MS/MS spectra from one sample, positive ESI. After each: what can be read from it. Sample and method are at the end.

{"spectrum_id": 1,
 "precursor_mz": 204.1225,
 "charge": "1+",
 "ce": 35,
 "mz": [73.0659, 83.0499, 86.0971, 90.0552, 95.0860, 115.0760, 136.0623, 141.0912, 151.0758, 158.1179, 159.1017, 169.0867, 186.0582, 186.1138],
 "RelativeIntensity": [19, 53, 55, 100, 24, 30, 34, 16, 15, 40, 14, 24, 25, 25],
 "ann": ["C4H9O+", "C5H7O+", "C5H12N+", "C3H8NO2+", "C7H11+", "C6H11O2+ loss of C3H7NO2", "", "C8H13O2+ loss of CH5NO2", "C9H11O2+ loss of 2 H2O + NH3", "C8H16NO2+ loss of CH2O2", "C8H15O3+ loss of CH3NO", "C9H13O3+ loss of H2O + NH3", "", "C9H16NO3+ loss of H2O"]}
Assignment: The ion is C9H18NO4+. Retention 2.4 min.

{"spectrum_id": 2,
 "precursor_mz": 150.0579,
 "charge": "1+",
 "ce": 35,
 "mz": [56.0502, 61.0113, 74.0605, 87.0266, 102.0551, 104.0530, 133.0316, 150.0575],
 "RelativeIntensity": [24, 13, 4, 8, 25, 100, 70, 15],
 "ann": ["C3H6N+ loss of C2H6O2S", "C2H5S+ loss of C3H7NO2", "C3H8NO+ loss of C2H4OS", "C4H7S+ loss of CH5NO2", "C4H8NO2+ loss of CH4S", "C4H10NS+ loss of CH2O2", "C5H9O2S+ loss of NH3", "C5H12NO2S+ (precursor)"]}
Assignment: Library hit: Methionine; C5H11NO2S; [M+H]+; CSCCC(N)C(=O)O. Retention 4.6 min.

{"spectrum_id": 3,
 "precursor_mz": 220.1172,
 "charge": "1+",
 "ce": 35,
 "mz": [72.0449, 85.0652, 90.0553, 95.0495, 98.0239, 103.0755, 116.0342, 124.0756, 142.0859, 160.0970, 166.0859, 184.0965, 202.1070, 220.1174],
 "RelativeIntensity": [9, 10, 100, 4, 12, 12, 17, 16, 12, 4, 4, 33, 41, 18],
 "ann": ["C3H6NO+", "C5H9O+", "C3H8NO2+", "C6H7O+", "C4H4NO2+", "C5H11O2+ (*C(O)C(C)(C)CO)", "C4H6NO3+ (*C(=O)NCCC(=O)O)", "C7H10NO+ loss of C2H8O4", "C7H12NO2+ loss of C2H6O3", "C7H14NO3+ (*CNC(=O)C(O)C(C)(C)CO)", "C9H12NO2+ loss of 3 H2O", "C9H14NO3+ loss of 2 H2O", "C9H16NO4+ loss of H2O", "C9H18NO5+ (precursor)"]}
Assignment: pantothenic acid, C9H17NO5, [M+H]+, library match (level 2). SMILES CC(C)(CO)C(O)C(=O)NCCC(=O)O. Retention 3.0 min.

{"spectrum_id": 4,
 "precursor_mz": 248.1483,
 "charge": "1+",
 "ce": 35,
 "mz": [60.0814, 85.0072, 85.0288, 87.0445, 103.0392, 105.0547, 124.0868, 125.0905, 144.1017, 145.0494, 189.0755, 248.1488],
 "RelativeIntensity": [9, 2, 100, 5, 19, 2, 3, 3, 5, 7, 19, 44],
 "ann": ["C3H10N+", "", "C4H5O2+", "", "C4H7O3+", "", "", "", "C7H14NO2+", "", "C8H13O5+ loss of C3H9N", "C11H22NO5+ (precursor)"]}
Assignment: Lipid CAR 4:0;O (C11H21NO5, [M+H]+), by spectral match. Retention 4.7 min.

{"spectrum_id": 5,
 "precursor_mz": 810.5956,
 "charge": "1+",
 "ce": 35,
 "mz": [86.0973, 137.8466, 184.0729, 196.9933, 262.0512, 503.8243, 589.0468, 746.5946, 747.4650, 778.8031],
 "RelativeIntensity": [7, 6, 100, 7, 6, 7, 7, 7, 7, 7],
 "ann": ["C5H12N+", "", "C5H15NO4P+", "", "", "", "", "", "", ""]}
Assignment: phosphatidylcholine; PC 38:4; C46H84NO8P; [M+H]+. Retention 3.3 min.

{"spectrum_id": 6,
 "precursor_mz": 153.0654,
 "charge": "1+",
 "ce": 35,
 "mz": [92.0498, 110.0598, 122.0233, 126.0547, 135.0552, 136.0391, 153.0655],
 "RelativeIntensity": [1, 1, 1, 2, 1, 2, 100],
 "ann": ["C6H6N+ loss of CH3NO2", "C6H8NO+ loss of HNCO", "C6H4NO2+ loss of CH5N", "C6H8NO2+ loss of HCN", "C7H7N2O+ loss of H2O", "C7H6NO2+ loss of NH3", "C7H9N2O2+ (precursor)"]}
Assignment: Best structure, with high confidence: N1-Methyl-2-pyridone-5-carboxamide, Cn1cc(C(N)=O)ccc1=O (C7H8N2O2, [M+H]+). Retention 2.8 min.
Candidates for C7H8N2O2 [M+H]+, with the chance of each: 0.93 N1-Methyl-2-pyridone-5-carboxamide, Cn1cc(C(N)=O)ccc1=O | 0.07 none of these

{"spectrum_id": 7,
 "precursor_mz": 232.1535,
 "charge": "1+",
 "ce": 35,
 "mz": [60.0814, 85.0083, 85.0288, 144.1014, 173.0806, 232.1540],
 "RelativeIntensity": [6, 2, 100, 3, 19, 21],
 "ann": ["C3H10N+", "", "C4H5O2+", "C7H14NO2+ loss of C4H8O2", "C8H13O4+ loss of C3H9N", "C11H22NO4+ (precursor)"]}
Assignment: C11H22NO4, seen as [M]+: CAR 4:0. Retention 3.2 min.

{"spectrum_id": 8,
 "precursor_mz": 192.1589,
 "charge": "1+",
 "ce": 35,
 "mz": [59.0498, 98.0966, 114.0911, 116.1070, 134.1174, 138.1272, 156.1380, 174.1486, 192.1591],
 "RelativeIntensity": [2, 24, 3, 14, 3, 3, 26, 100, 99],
 "ann": ["C3H7O+", "C6H12N+ loss of C3H10O3", "C6H12NO+ loss of C3H10O2", "C6H14NO+ loss of C3H8O2", "", "C9H16N+ loss of 3 H2O", "C9H18NO+ loss of 2 H2O", "C9H20NO2+ loss of H2O", "C9H22NO3+ (precursor)"]}
Assignment: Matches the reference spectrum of Triisopropanolamine. Formula C9H21NO3, ion [M+H]+, structure CC(O)CN(CC(C)O)CC(C)O. Retention 2.3 min.

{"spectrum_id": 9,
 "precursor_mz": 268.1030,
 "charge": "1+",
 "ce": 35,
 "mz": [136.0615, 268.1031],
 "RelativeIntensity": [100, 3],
 "ann": ["C5H6N5+", "C10H14N5O4+ (precursor)"]}
Assignment: The ion is C10H14N5O4+. Retention 3.1 min.
Candidates for C10H13N5O4 [M+H]+, with the chance of each: 0.27 Adenosine, Nc1ncnc2c1ncn2C1OC(CO)C(O)C1O | 0.04 2-(hydroxymethyl)-5-(2-imino-1H-purin-9-yl)oxolane-3,4-diol, N=c1nc2c(c[nH]1)ncn2C1OC(CO)C(O)C1O | 0.69 none of these

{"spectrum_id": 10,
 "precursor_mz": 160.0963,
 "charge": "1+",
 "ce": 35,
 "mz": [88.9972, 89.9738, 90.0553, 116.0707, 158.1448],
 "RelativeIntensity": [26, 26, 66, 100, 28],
 "ann": ["", "", "C3H8NO2+ loss of C4H6O", "C5H10NO2+ loss of C2H4O", ""]}
Assignment: The ion is C7H14NO3+. Retention 2.9 min.

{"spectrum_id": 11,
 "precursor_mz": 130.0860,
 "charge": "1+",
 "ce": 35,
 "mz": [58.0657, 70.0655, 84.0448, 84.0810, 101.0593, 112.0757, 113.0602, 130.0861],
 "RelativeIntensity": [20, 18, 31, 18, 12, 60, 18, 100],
 "ann": ["C3H8N+ loss of C3H4O2", "C4H8N+ loss of C2H4O2", "C4H6NO+ loss of C2H6O", "C5H10N+ loss of CH2O2", "C5H9O2+ loss of CH3N", "C6H10NO+ loss of H2O", "C6H9O2+ loss of NH3", "C6H12NO2+ (precursor)"]}
Assignment: C6H12NO2+; most likely C6H11NO2 as [M+H]+. No structure assigned. Retention 3.0 min.

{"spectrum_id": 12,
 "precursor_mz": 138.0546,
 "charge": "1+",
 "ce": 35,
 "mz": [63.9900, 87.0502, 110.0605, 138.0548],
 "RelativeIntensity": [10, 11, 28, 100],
 "ann": ["", "", "C6H8NO+ loss of CO", "C7H8NO2+ (precursor)"]}
Assignment: The ion is C7H8NO2+. Retention 2.7 min.

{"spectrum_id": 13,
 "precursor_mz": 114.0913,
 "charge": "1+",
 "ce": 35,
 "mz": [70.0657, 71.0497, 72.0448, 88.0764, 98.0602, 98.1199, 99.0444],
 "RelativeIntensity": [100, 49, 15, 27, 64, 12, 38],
 "ann": ["C4H8N+ loss of C2H4O", "C4H7O+ loss of C2H5N", "C3H6NO+ loss of C3H6", "C4H10NO+ loss of C2H2", "C5H8NO+ loss of CH4", "", ""]}
Assignment: The ion is C6H12NO+. Retention 3.1 min.

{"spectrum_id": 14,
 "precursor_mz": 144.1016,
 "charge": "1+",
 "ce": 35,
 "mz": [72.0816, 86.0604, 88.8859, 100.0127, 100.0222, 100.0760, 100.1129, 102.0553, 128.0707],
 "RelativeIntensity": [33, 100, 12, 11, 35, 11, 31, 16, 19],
 "ann": ["C4H10N+ loss of C3H4O2", "C4H8NO+ loss of C3H6O", "", "", "", "C5H10NO+ loss of C2H4O", "C6H14N+ loss of CO2", "C4H8NO2+ loss of C3H6", "C6H10NO2+ loss of CH4"]}
Assignment: The ion is C7H14NO2+. Retention 4.2 min.

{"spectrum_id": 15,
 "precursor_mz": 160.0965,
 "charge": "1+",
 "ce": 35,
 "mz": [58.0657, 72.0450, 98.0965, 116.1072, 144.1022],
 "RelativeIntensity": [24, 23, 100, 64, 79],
 "ann": ["C3H8N+", "C3H6NO+ loss of C4H8O2", "C6H12N+ loss of CH2O3", "C6H14NO+ loss of CO2", ""]}
Assignment: The ion is C7H14NO3+. Retention 2.6 min.

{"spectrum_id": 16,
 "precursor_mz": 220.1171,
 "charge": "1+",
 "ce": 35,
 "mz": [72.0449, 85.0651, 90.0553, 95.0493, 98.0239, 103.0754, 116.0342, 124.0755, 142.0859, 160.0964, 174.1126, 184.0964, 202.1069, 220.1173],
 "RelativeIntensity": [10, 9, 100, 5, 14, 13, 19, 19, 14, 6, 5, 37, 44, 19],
 "ann": ["C3H6NO+", "C5H9O+", "C3H8NO2+", "C6H7O+", "C4H4NO2+", "C5H11O2+ (*C(O)C(C)(C)CO)", "C4H6NO3+ (*C(=O)NCCC(=O)O)", "C7H10NO+ loss of C2H8O4", "C7H12NO2+ loss of C2H6O3", "C7H14NO3+ (*CNC(=O)C(O)C(C)(C)CO)", "C8H16NO3+ loss of CH2O2", "C9H14NO3+ loss of 2 H2O", "C9H16NO4+ loss of H2O", "C9H18NO5+ (precursor)"]}
Assignment: Putatively pantothenic acid (C9H17NO5, [M+H]+): CC(C)(CO)C(O)C(=O)NCCC(=O)O. Retention 3.4 min.

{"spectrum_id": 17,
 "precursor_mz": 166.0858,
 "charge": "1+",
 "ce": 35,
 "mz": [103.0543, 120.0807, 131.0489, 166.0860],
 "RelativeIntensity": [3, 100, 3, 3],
 "ann": ["", "C8H10N+ phenylalanine immonium", "", "C9H12NO2+ (precursor)"]}
Assignment: Best structure, with high confidence: Phenylalanine, NC(Cc1ccccc1)C(=O)O (C9H11NO2, [M+H]+). Retention 3.7 min.
Candidates for C9H11NO2 [M+H]+, with the chance of each: 0.94 Phenylalanine, NC(Cc1ccccc1)C(=O)O | 0.06 none of these

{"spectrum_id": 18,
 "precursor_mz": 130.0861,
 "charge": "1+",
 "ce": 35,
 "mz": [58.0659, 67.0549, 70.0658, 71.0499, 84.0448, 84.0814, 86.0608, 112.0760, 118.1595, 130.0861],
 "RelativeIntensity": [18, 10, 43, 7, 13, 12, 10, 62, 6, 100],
 "ann": ["C3H8N+ loss of C3H4O2", "C5H7+ loss of CH5NO2", "C4H8N+ loss of C2H4O2", "C4H7O+ loss of C2H5NO", "C4H6NO+ loss of C2H6O", "C5H10N+ loss of CH2O2", "C4H8NO+ loss of C2H4O", "C6H10NO+ loss of H2O", "", "C6H12NO2+ (precursor)"]}
Assignment: C6H12NO2+; most likely C6H11NO2 as [M+H]+. No structure assigned. Retention 2.6 min.
Candidates for C6H11NO2 [M+H]+, with the chance of each: 0.06 3-iminohexanoic acid, CCCC(=N)CC(=O)O | 0.04 5-iminohexanoic acid, CC(=N)CCCC(=O)O | 0.04 O=C(O)CC1CCCN1 | 0.86 none of these

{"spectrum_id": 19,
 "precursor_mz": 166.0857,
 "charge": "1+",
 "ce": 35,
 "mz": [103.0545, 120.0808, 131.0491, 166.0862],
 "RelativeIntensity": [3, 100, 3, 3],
 "ann": ["C8H7+ loss of CH5NO2", "C8H10N+ loss of CH2O2", "C9H7O+ loss of H2O + NH3", "C9H12NO2+ (precursor)"]}
Assignment: [M+H]+ of Phenylalanine (C9H11NO2); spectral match. c1cccc(CC(N)C(=O)O)c1. Retention 4.1 min.

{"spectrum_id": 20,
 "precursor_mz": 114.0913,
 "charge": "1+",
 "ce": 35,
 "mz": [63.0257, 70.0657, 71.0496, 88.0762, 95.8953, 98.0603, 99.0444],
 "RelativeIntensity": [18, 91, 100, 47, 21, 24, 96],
 "ann": ["", "C4H8N+ loss of C2H4O", "C4H7O+ loss of C2H5N", "C4H10NO+ loss of C2H2", "", "C5H8NO+ loss of CH4", ""]}
Assignment: The ion is C6H12NO+. Retention 2.7 min.

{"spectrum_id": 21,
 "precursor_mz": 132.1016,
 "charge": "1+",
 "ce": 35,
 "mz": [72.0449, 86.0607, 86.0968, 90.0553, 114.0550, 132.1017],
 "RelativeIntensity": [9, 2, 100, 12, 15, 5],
 "ann": ["C3H6NO+ loss of C3H8O", "", "C5H12N+ loss of CH2O2", "C3H8NO2+ loss of C3H6", "", "C6H14NO2+ (precursor)"]}
Assignment: C6H14NO2+; most likely C6H13NO2 as [M+H]+. No structure assigned. Retention 4.2 min.
Candidates for C6H13NO2 [M+H]+, with the chance of each: 0.27 Leucine, CC(C)CC(N)C(=O)O | 0.06 Isoleucine, CCC(C)C(N)C(=O)O | 0.67 none of these

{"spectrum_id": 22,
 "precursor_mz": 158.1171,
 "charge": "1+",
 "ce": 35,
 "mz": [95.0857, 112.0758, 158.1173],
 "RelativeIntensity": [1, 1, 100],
 "ann": ["C7H11+ loss of CH5NO2", "C6H10NO+ loss of C2H6O", "C8H16NO2+ (precursor)"]}
Assignment: C8H16NO2+; most likely C8H15NO2 as [M+H]+. No structure assigned. Retention 3.9 min.
Candidates for C8H15NO2 [M+H]+, with the chance of each: 0.07 tranexamic acid, NCC1CCC(C(=O)O)CC1 | 0.03 7-methylazepane-2-carboxylic acid, CC1CCCCC(C(=O)O)N1 | 0.90 none of these

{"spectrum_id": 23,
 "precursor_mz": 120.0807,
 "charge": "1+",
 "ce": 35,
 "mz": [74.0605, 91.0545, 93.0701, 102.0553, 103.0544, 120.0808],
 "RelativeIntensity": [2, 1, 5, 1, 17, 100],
 "ann": ["", "C7H7+ loss of CH3N", "C7H9+ loss of HCN", "", "C8H7+ loss of NH3", "C8H10N+ (precursor)"]}
Assignment: The ion is C8H10N+. Possibly formed in the source. Retention 4.1 min.

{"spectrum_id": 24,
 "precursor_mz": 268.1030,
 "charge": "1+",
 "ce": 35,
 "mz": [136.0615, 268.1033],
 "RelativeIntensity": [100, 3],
 "ann": ["C5H6N5+", "C10H14N5O4+ (precursor)"]}
Assignment: The ion is C10H14N5O4+. Retention 3.5 min.
Candidates for C10H13N5O4 [M+H]+, with the chance of each: 0.27 Adenosine, Nc1ncnc2c1ncn2C1OC(CO)C(O)C1O | 0.04 2-(hydroxymethyl)-5-(2-imino-1H-purin-9-yl)oxolane-3,4-diol, N=c1nc2c(c[nH]1)ncn2C1OC(CO)C(O)C1O | 0.69 none of these

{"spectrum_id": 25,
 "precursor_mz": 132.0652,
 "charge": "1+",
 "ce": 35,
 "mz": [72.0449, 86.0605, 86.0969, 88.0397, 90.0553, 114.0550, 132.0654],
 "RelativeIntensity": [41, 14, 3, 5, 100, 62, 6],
 "ann": ["C3H6NO+ loss of C2H4O2", "C4H8NO+ loss of CH2O2", "", "C3H6NO2+ loss of C2H4O", "C3H8NO2+ loss of C2H2O", "C5H8NO2+ loss of H2O", "C5H10NO3+ (precursor)"]}
Assignment: C5H10NO3+; most likely C5H9NO3 as [M+H]+. No structure assigned. Class: Carboxylic acids and derivatives. Retention 3.8 min.
Candidates for C5H9NO3 [M+H]+, with the chance of each: 0.43 N-Acetyl-beta-alanine, CC(=O)NCCC(=O)O | 0.14 N-acetylalanine, CC(=O)NC(C)C(=O)O | 0.43 none of these

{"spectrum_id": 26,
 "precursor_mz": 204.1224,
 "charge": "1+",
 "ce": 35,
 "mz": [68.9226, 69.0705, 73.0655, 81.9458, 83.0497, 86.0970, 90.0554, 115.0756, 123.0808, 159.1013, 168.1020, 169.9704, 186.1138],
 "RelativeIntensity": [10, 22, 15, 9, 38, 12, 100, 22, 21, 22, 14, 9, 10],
 "ann": ["", "C5H9+", "C4H9O+", "", "C5H7O+", "C5H12N+", "C3H8NO2+", "C6H11O2+ loss of C3H7NO2", "C8H11O+ loss of CH7NO3", "C8H15O3+ loss of CH3NO", "C9H14NO2+ loss of 2 H2O", "", "C9H16NO3+ loss of H2O"]}
Assignment: The ion is C9H18NO4+. Retention 2.7 min.

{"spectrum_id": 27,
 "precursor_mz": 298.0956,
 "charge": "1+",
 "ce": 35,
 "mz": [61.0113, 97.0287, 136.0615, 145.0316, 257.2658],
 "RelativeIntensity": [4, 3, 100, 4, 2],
 "ann": ["C2H5S+", "C5H5O2+", "C5H6N5+ protonated adenine", "C6H9O2S+", ""]}
Assignment: Level 2: 5'-methylthioadenosine | C11H15N5O3S | [M+H]+ | CSCC1OC(n2cnc3c(N)ncnc32)C(O)C1O. Retention 2.9 min.

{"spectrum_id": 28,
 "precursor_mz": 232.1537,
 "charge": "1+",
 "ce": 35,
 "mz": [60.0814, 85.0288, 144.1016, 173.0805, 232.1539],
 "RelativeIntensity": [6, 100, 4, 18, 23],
 "ann": ["C3H10N+", "C4H5O2+", "C7H14NO2+ loss of C4H8O2", "C8H13O4+ loss of C3H9N", "C11H22NO4+ (precursor)"]}
Assignment: [M]+ of CAR 4:0, C11H22NO4; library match, given at the level the spectrum supports. Retention 2.8 min.

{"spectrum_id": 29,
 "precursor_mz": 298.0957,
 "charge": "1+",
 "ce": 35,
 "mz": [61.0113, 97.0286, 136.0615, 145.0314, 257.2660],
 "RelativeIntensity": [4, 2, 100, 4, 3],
 "ann": ["C2H5S+", "C5H5O2+", "C5H6N5+ protonated adenine", "C6H9O2S+", ""]}
Assignment: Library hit: 5'-methylthioadenosine; C11H15N5O3S; [M+H]+; CSCC1OC(n2cnc3c(N)ncnc32)C(O)C1O. Retention 2.6 min.

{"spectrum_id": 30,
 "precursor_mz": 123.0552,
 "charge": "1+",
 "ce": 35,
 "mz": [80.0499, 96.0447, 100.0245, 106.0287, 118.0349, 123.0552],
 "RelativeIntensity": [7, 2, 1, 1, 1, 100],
 "ann": ["C5H6N+ loss of HNCO", "C5H6NO+ loss of HCN", "", "C6H4NO+ loss of NH3", "", "C6H7N2O+ (precursor)"]}
Assignment: Best structure, with high confidence: Nicotinamide, NC(=O)c1cccnc1 (C6H6N2O, [M+H]+). Class: Pyridines and derivatives. Retention 2.4 min.
Candidates for C6H6N2O [M+H]+, with the chance of each: 0.91 Nicotinamide, NC(=O)c1cccnc1 | 0.09 none of these

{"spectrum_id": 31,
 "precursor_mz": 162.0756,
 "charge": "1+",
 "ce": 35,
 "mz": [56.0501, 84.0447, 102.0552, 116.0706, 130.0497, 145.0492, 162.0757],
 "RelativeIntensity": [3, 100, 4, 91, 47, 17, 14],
 "ann": ["C3H6N+", "C4H6NO+ loss of C2H6O3", "C4H8NO2+ (*CCC(N)C(=O)O)", "C5H10NO2+ loss of CH2O2", "C5H8NO3+ loss of CH4O", "C6H9O4+ loss of NH3", "C6H12NO4+ (precursor)"]}
Assignment: [M+H]+ of Glutamic acid gamma methyl ester (C6H11NO4); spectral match. COC(=O)CCC(N)C(=O)O. Retention 4.5 min.

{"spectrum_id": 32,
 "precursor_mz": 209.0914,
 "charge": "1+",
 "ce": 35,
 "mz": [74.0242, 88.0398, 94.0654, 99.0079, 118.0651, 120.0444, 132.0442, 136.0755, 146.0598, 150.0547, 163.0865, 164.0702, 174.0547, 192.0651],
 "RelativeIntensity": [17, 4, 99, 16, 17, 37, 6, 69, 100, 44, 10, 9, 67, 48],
 "ann": ["C2H4NO2+", "C3H6NO2+", "C6H8N+ (*c1ccccc1N)", "C4H3O3+", "C8H8N+ loss of C2H5NO3", "C7H6NO+ (*C(=O)c1ccccc1N)", "C8H6NO+ loss of C2H7NO2", "C8H10NO+ (*CC(=O)c1ccccc1N)", "C9H8NO+ loss of CH5NO2", "C8H8NO2+ loss of C2H5NO", "C9H11N2O+ loss of CH2O2", "C9H10NO2+ loss of CH3NO", "C10H8NO2+ loss of H2O + NH3", "C10H10NO3+ loss of NH3"]}
Assignment: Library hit: Kynurenine; C10H12N2O3; [M+H]+; Nc1ccccc1C(=O)CC(N)C(=O)O. Retention 4.4 min.

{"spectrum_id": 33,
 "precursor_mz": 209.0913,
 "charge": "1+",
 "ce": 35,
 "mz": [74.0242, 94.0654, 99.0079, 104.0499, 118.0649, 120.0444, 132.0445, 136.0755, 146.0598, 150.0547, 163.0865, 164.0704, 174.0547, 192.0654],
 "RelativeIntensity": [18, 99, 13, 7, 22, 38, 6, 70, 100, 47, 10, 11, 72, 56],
 "ann": ["C2H4NO2+", "C6H8N+ (*c1ccccc1N)", "C4H3O3+", "C7H6N+", "C8H8N+ loss of C2H5NO3", "C7H6NO+ (*C(=O)c1ccccc1N)", "C8H6NO+ loss of C2H7NO2", "C8H10NO+ (*CC(=O)c1ccccc1N)", "C9H8NO+ loss of CH5NO2", "C8H8NO2+ loss of C2H5NO", "C9H11N2O+ loss of CH2O2", "C9H10NO2+ loss of CH3NO", "C10H8NO2+ loss of H2O + NH3", "C10H10NO3+ loss of NH3"]}
Assignment: [M+H]+ of Kynurenine (C10H12N2O3); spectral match. Nc1ccccc1C(=O)CC(N)C(=O)O. Retention 4.8 min.

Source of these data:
Organism: Mus musculus
Mass spectrometer: Thermo Q Exactive Orbitrap
Sample: genotype: wild type dam; treatment: 13C-glucose infusion of dam for 3 hours; time: embryonic day 12; material: fetal brain; health: normal pregnancy (euglycemic)
Title: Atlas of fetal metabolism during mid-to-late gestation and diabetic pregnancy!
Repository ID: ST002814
